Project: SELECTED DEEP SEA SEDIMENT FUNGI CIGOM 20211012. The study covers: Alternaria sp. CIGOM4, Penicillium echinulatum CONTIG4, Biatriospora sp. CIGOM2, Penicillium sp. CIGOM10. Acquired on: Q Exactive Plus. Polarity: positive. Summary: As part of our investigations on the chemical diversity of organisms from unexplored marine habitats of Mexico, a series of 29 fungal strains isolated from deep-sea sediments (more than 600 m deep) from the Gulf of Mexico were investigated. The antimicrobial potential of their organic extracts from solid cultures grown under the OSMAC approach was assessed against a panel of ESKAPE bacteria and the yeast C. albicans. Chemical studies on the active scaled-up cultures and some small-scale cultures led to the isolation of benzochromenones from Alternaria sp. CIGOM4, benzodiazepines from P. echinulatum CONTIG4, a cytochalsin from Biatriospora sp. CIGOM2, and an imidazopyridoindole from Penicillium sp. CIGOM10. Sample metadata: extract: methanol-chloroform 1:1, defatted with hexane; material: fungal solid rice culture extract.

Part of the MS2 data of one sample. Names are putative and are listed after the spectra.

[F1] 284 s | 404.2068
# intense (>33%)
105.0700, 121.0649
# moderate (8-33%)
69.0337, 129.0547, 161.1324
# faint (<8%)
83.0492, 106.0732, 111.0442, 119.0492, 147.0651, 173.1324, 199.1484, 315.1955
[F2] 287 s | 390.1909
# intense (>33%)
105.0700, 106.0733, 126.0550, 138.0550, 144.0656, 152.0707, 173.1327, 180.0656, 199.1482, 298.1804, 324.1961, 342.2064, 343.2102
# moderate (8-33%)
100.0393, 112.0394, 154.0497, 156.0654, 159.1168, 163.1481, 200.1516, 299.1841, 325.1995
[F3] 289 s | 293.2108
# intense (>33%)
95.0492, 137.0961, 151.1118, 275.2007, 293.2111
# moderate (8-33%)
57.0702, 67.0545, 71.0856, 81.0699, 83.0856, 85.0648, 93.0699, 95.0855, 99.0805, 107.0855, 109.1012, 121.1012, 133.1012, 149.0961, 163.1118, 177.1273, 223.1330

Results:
F1 (404.2068): Ion formula C22H30NO6+; adduct and structure open.
Peak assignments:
  315.1955: C20H27O3+ (C2H3NO3 lost)
  147.0651: C6H11O4+
  129.0547: C6H9O3+
  121.0649: C8H9O+
  119.0492: C8H7O+
  111.0442: C6H7O2+
  105.0700: C8H9+
  69.0337: C4H5O+
F2 (390.1909): Likely formula C21H27NO6 ([M+H]+, ion C21H28NO6+).
Peak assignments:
  298.1804: C19H24NO2+ (C2H4O4 lost)
  199.1482: C15H19+ (C6H9NO6 lost)
  180.0656: C9H10NO3+
  173.1327: C13H17+
  163.1481: C12H19+
  156.0654: C7H10NO3+
  154.0497: C7H8NO3+
  152.0707: C8H10NO2+
  144.0656: C6H10NO3+
  138.0550: C7H8NO2+
  126.0550: C6H8NO2+
  112.0394: C5H6NO2+
  105.0700: C8H9+
  100.0393: C4H6NO2+
F3 (293.2108): Ion formula C18H29O3+; adduct and structure open.
Peak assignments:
  293.2111: C18H29O3+ precursor
  275.2007: C18H27O2+ (H2O lost)
  223.1330: C13H19O3+ (C5H10 lost)
  177.1273: C12H17O+ (C6H12O2 lost)
  163.1118: C11H15O+ (C7H14O2 lost)
  151.1118: C10H15O+ (C8H14O2 lost)
  149.0961: C10H13O+ (C8H16O2 lost)
  137.0961: C9H13O+ (C9H16O2 lost)
  133.1012: C10H13+ (C8H16O3 lost)
  121.1012: C9H13+ (C9H16O3 lost)
  109.1012: C8H13+ (C10H16O3 lost)
  107.0855: C8H11+ (C10H18O3 lost)
  99.0805: C6H11O+ (C12H18O2 lost)
  95.0855: C7H11+ (C11H18O3 lost)
  95.0492: C6H7O+ (C12H22O2 lost)
  93.0699: C7H9+
  85.0648: C5H9O+
  83.0856: C6H11+
  81.0699: C6H9+
  71.0856: C5H11+
  67.0545: C5H7+
  57.0702: C4H9+
